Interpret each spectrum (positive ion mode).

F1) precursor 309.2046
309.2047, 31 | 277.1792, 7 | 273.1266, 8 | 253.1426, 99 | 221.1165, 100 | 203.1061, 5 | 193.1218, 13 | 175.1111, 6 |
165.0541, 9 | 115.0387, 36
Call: Composition C18H29O4+; not identified further. Retention time: 10.8 min.
Annotated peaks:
115.0387 = C5H7O3+
165.0541 = C9H9O3+
175.1111 = C12H15O+
193.1218 = C12H17O2+
221.1165 = C13H17O3+
253.1426 = C14H21O4+
277.1792 = C17H25O3+
309.2047 = C18H29O4+ (precursor)

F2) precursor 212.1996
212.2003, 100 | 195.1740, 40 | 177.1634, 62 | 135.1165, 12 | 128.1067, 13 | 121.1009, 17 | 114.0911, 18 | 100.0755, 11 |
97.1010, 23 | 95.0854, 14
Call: Composition C13H26NO+; not identified further. Retention time: 21.0 min.
Annotated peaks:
95.0854 = C7H11+
97.1010 = C7H13+
100.0755 = C5H10NO+
114.0911 = C6H12NO+
128.1067 = C7H14NO+
135.1165 = C10H15+
177.1634 = C13H21+
195.1740 = C13H23O+
212.2003 = C13H26NO+ (precursor)

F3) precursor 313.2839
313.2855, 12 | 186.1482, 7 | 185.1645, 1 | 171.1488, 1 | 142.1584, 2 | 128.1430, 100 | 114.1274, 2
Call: Composition C18H37N2O2+; not identified further. Retention time: 5.3 min.
Annotated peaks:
128.1430 = C8H18N+
186.1482 = C10H20NO2+
313.2855 = C18H37N2O2+ (precursor)

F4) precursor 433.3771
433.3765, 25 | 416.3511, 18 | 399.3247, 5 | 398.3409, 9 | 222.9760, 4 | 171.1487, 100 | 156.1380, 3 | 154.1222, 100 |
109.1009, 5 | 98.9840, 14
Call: Ion formula probably C27H49N2O2+. Retention time: 19.8 min.
Annotated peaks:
109.1009 = C8H13+
154.1222 = C9H16NO+
171.1487 = C9H19N2O+
398.3409 = C27H44NO+
416.3511 = C27H46NO2+
433.3765 = C27H49N2O2+ (precursor)

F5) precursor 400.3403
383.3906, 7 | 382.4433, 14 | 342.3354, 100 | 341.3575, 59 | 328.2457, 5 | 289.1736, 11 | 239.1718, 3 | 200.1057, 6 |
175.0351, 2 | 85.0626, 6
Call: Composition C23H46NO4+; not identified further. Retention time: 18.1 min.
Annotated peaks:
342.3354 = C21H44NO2+

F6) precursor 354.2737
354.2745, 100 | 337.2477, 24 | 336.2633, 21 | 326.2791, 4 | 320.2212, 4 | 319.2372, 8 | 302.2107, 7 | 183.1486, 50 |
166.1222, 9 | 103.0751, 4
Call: Ion C19H36N3O3+, likely [M+H]+ of C19H35N3O3; structure open. Retention time: 4.2 min.
Annotated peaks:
103.0751 = C5H11O2+
166.1222 = C10H16NO+
183.1486 = C10H19N2O+
319.2372 = C19H31N2O2+
326.2791 = C18H36N3O2+
336.2633 = C19H34N3O2+
337.2477 = C19H33N2O3+
354.2745 = C19H36N3O3+ (precursor)

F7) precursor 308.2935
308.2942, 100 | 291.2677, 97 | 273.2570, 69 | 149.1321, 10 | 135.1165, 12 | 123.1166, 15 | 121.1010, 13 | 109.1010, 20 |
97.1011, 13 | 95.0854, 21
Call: Composition C20H38NO+; not identified further. Retention time: 16.2 min.
Annotated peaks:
95.0854 = C7H11+
97.1011 = C7H13+
109.1010 = C8H13+
121.1010 = C9H13+
123.1166 = C9H15+
135.1165 = C10H15+
149.1321 = C11H17+
273.2570 = C20H33+
291.2677 = C20H35O+
308.2942 = C20H38NO+ (precursor)

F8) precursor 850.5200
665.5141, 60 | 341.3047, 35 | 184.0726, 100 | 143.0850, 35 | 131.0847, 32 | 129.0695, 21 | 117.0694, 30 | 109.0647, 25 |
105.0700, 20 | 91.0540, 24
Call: [M+H]+ of PS 40:7;O, C46H76NO11P. Retention time: 34.2 min.
Annotated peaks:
91.0540 = C7H7+
105.0700 = C8H9+
109.0647 = C7H9O+
117.0694 = C9H9+
129.0695 = C10H9+
131.0847 = C10H11+
143.0850 = C11H11+
184.0726 = C5H15NO4P+
341.3047 = C21H41O3+
665.5141 = C43H69O5+

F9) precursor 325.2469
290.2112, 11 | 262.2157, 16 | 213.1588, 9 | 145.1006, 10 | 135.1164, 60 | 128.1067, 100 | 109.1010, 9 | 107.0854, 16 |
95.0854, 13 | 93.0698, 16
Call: Composition C18H33N2O3+; not identified further. Retention time: 15.2 min.
Annotated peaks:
93.0698 = C7H9+
95.0854 = C7H11+
107.0854 = C8H11+
109.1010 = C8H13+
128.1067 = C7H14NO+
135.1164 = C10H15+
145.1006 = C11H13+
213.1588 = C11H21N2O2+
262.2157 = C17H28NO+
290.2112 = C18H28NO2+

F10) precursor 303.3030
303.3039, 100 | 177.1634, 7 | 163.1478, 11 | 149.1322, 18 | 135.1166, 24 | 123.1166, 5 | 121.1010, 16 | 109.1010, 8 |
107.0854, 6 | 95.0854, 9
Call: Composition C22H39+; not identified further. Retention time: 37.0 min.
Structure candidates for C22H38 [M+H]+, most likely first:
CCC=CCC=CCC=CCC=CCCCCCCCCC (in silico): 11%
not listed: 89%
Annotated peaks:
95.0854 = C7H11+
107.0854 = C8H11+
109.1010 = C8H13+
121.1010 = C9H13+
123.1166 = C9H15+
135.1166 = C10H15+
149.1322 = C11H17+
163.1478 = C12H19+
177.1634 = C13H21+
303.3039 = C22H39+ (precursor)

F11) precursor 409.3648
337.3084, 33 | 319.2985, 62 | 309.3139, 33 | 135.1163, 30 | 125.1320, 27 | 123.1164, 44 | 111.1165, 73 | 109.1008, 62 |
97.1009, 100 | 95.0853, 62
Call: Composition C26H49O3+; not identified further. Retention time: 29.1 min.
Annotated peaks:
95.0853 = C7H11+
97.1009 = C7H13+
109.1008 = C8H13+
111.1165 = C8H15+
123.1164 = C9H15+
125.1320 = C9H17+
135.1163 = C10H15+
309.3139 = C21H41O+
319.2985 = C22H39O+
337.3084 = C22H41O2+

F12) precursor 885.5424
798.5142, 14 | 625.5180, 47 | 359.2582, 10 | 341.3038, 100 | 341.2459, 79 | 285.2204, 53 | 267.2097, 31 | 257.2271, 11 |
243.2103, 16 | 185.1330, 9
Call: Ion C47H82O13P+, likely [M+H]+ of C47H81O13P; structure open. Class: Glycerophospholipids. Retention time: 41.3 min.
Annotated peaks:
185.1330 = C14H17+
243.2103 = C18H27+
267.2097 = C20H27+
285.2204 = C20H29O+
341.3038 = C21H41O3+
359.2582 = C23H35O3+

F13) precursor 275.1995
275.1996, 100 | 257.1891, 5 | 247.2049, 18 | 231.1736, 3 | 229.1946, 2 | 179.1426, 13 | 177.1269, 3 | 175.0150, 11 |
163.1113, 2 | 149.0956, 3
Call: Composition C18H27O2+; not identified further. Retention time: 8.9 min.
Annotated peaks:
149.0956 = C10H13O+
163.1113 = C11H15O+
177.1269 = C12H17O+
179.1426 = C12H19O+
229.1946 = C17H25+
231.1736 = C16H23O+
247.2049 = C17H27O+
257.1891 = C18H25O+
275.1996 = C18H27O2+ (precursor)

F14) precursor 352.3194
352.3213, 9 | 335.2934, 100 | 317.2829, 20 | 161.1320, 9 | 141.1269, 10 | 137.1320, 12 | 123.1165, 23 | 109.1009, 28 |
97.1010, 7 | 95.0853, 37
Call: Composition C22H42NO2+; not identified further. Retention time: 20.7 min.
Annotated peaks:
95.0853 = C7H11+
97.1010 = C7H13+
109.1009 = C8H13+
123.1165 = C9H15+
137.1320 = C10H17+
141.1269 = C9H17O+
161.1320 = C12H17+
317.2829 = C22H37O+
335.2934 = C22H39O2+
352.3213 = C22H42NO2+ (precursor)

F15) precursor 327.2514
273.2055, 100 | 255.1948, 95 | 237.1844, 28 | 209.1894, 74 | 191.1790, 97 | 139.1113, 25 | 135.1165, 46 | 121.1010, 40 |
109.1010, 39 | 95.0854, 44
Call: Ion C19H35O4+, likely [M+H]+ of C19H34O4; structure open. Retention time: 22.9 min.
Structure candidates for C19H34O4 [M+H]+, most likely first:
1,6-dioxacyclohenicosane-7,21-dione, O=C1CCCCCCCCCCCCCC(=O)OCCCCO1: 48%
not listed: 52%
Annotated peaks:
95.0854 = C7H11+
109.1010 = C8H13+
121.1010 = C9H13+
135.1165 = C10H15+
139.1113 = C9H15O+
191.1790 = C14H23+
209.1894 = C14H25O+
237.1844 = C15H25O2+
255.1948 = C15H27O3+
273.2055 = C15H29O4+

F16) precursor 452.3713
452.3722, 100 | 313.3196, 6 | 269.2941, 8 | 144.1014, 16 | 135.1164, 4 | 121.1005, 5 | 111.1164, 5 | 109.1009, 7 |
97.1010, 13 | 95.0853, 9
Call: Composition C27H50NO4+; not identified further. Retention time: 19.6 min.
Annotated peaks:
95.0853 = C7H11+
97.1010 = C7H13+
109.1009 = C8H13+
111.1164 = C8H15+
121.1005 = C9H13+
135.1164 = C10H15+
144.1014 = C7H14NO2+
452.3722 = C27H50NO4+ (precursor)

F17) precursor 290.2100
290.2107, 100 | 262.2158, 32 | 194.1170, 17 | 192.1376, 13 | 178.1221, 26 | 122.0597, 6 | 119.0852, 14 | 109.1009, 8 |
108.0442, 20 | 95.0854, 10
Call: Composition C18H28NO2+; not identified further. Retention time: 14.1 min.
Annotated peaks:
95.0854 = C7H11+
108.0442 = C6H6NO+
109.1009 = C8H13+
119.0852 = C9H11+
122.0597 = C7H8NO+
178.1221 = C11H16NO+
192.1376 = C12H18NO+
194.1170 = C11H16NO2+
262.2158 = C17H28NO+
290.2107 = C18H28NO2+ (precursor)

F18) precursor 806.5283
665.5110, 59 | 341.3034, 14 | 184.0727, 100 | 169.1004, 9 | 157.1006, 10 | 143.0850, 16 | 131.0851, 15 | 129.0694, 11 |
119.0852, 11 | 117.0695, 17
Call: Composition C45H77NO9P+; not identified further. Retention time: 43.3 min.
Annotated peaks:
117.0695 = C9H9+
119.0852 = C9H11+
129.0694 = C10H9+
131.0851 = C10H11+
143.0850 = C11H11+
157.1006 = C12H13+
169.1004 = C13H13+
184.0727 = C5H15NO4P+
341.3034 = C21H41O3+

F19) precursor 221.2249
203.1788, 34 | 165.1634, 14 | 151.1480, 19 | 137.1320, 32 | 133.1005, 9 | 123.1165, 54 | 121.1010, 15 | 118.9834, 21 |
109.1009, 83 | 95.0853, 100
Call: Composition C16H29+; not identified further. Retention time: 21.3 min.
Annotated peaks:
95.0853 = C7H11+
109.1009 = C8H13+
121.1010 = C9H13+
123.1165 = C9H15+
137.1320 = C10H17+
151.1480 = C11H19+
165.1634 = C12H21+

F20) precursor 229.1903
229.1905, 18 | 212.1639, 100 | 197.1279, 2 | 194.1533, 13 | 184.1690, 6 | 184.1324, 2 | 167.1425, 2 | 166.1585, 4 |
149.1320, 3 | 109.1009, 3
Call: Composition C12H25N2O2+; not identified further. Retention time: 4.2 min.
Structure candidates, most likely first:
Dodecanediamide, NC(=O)CCCCCCCCCCC(N)=O as [M+H]+: 44%
2,9-dimethyldecanediamide, CC(CCCCCCC(C)C(N)=O)C(N)=O as [M+H]+: 6%
azacyclotridecane-2,13-dione, O=C1CCCCCCCCCCC(=O)N1 as [M+NH4]+: 4%
not listed: 46%
Annotated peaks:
166.1585 = C11H20N+
184.1690 = C11H22NO+
194.1533 = C12H20NO+
212.1639 = C12H22NO2+
229.1905 = C12H25N2O2+ (precursor)

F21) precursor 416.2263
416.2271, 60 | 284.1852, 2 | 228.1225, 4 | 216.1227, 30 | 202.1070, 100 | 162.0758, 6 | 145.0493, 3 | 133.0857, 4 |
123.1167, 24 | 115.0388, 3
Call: Ion C20H34NO8+, likely [M+H]+ of C20H33NO8; structure open. Retention time: 4.0 min.
Structure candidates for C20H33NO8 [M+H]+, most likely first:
COC(=O)CCC(=O)OC1CC(C)(C)N(CCOC(=O)CCC(=O)O)C(C)(C)C1 (in silico): 21%
not listed: 79%
Annotated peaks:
123.1167 = C9H15+
162.0758 = C6H12NO4+
202.1070 = C9H16NO4+
216.1227 = C10H18NO4+
228.1225 = C11H18NO4+
416.2271 = C20H34NO8+ (precursor)

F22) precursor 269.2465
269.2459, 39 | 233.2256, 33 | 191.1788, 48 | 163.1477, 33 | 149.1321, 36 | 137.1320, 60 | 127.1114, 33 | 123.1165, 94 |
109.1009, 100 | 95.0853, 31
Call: Composition C17H33O2+; not identified further. Retention time: 13.2 min.
Annotated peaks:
95.0853 = C7H11+
109.1009 = C8H13+
123.1165 = C9H15+
127.1114 = C8H15O+
137.1320 = C10H17+
191.1788 = C14H23+
233.2256 = C17H29+
269.2459 = C17H33O2+ (precursor)

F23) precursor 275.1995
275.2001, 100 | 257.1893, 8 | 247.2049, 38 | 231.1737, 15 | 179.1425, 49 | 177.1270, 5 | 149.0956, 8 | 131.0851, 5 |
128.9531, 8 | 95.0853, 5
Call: Composition C18H27O2+; not identified further. Retention time: 10.0 min.
Annotated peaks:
95.0853 = C7H11+
131.0851 = C10H11+
149.0956 = C10H13O+
177.1270 = C12H17O+
179.1425 = C12H19O+
231.1737 = C16H23O+
247.2049 = C17H27O+
257.1893 = C18H25O+
275.2001 = C18H27O2+ (precursor)

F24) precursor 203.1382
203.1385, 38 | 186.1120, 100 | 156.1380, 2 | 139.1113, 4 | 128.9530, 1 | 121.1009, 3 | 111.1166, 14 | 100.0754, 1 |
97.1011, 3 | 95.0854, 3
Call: Ion formula probably C9H19N2O3+. Retention time: 5.0 min.
Annotated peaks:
111.1166 = C8H15+
186.1120 = C9H16NO3+
203.1385 = C9H19N2O3+ (precursor)

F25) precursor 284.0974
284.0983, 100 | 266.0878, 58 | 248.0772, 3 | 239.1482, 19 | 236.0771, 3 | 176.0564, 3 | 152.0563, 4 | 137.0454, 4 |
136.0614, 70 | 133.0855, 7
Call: Ion C10H14N5O5+, likely [M+H]+ of C10H13N5O5; structure open. Retention time: 3.3 min.
Annotated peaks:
136.0614 = C5H6N5+
137.0454 = C5H5N4O+
152.0563 = C5H6N5O+
236.0771 = C9H10N5O3+
266.0878 = C10H12N5O4+
284.0983 = C10H14N5O5+ (precursor)

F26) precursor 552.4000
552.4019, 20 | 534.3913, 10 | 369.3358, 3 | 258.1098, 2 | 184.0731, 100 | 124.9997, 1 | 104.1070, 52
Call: Lipid: LPC 20:0 (C28H58NO7P, [M+H]+). Retention time: 28.1 min.
Annotated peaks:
104.1070 = C5H14NO+
184.0731 = C5H15NO4P+
534.3913 = C28H57NO6P+
552.4019 = C28H59NO7P+ (precursor)

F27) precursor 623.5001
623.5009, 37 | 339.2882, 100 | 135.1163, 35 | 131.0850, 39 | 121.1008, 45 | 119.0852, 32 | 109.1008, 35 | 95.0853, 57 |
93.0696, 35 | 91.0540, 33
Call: Ion C41H67O4+, likely [M+H-H2O]+ of C41H68O5; structure open. Retention time: 41.0 min.
Annotated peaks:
91.0540 = C7H7+
93.0696 = C7H9+
95.0853 = C7H11+
109.1008 = C8H13+
119.0852 = C9H11+
121.1008 = C9H13+
131.0850 = C10H11+
135.1163 = C10H15+
339.2882 = C21H39O3+
623.5009 = C41H67O4+ (precursor)

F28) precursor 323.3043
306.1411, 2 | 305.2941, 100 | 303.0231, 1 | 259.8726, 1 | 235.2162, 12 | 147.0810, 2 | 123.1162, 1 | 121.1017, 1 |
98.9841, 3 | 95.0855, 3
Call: Ion C20H39N2O+, likely [M+H]+ of C20H38N2O; structure open. Retention time: 17.7 min.
Structure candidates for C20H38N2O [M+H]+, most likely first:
17-(4,5-dihydro-1H-imidazol-2-yl)heptadec-9-en-7-ol, CCCCCCC(O)CC=CCCCCCCCC1=NCCN1: 7%
1-[2-[(E)-pentadec-9-enyl]-2,4-dihydroimidazol-3-yl]ethanol, CCCCCC=CCCCCCCCCC1N=CCN1C(C)O: 3%
not listed: 90%
Annotated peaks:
235.2162 = C15H27N2+
305.2941 = C20H37N2+

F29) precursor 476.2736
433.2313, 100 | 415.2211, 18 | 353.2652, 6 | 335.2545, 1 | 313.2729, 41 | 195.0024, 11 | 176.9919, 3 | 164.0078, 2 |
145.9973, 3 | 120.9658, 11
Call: [M+Na]+ of LPE 16:0, C21H44NO7P; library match, given at the level the spectrum supports. Retention time: 18.8 min.
Annotated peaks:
145.9973 = C2H6NNaO3P+
164.0078 = C2H8NNaO4P+
176.9919 = C3H7NaO5P+
195.0024 = C3H9NaO6P+
313.2729 = C19H37O3+
335.2545 = C19H36NaO3+
353.2652 = C19H38NaO4+
415.2211 = C19H37NaO6P+
433.2313 = C19H39NaO7P+

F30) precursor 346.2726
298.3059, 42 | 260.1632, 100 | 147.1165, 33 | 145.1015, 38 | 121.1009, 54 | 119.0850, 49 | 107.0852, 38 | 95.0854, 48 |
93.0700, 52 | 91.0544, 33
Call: Composition C22H36NO2+; not identified further. Retention time: 20.6 min.
Annotated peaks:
91.0544 = C7H7+
93.0700 = C7H9+
95.0854 = C7H11+
107.0852 = C8H11+
119.0850 = C9H11+
121.1009 = C9H13+
145.1015 = C11H13+
147.1165 = C11H15+
260.1632 = C16H22NO2+

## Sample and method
Organism: Mus musculus
MS platform: LTQ Orbitrap Velos
Time: 6 days
Extract: MPLEx chloroform/methanol, lipid phase
Method: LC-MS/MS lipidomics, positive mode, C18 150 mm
Strain: C57BL/6J
Material: brain cortex
Treatment: wild-type West Nile virus
Project: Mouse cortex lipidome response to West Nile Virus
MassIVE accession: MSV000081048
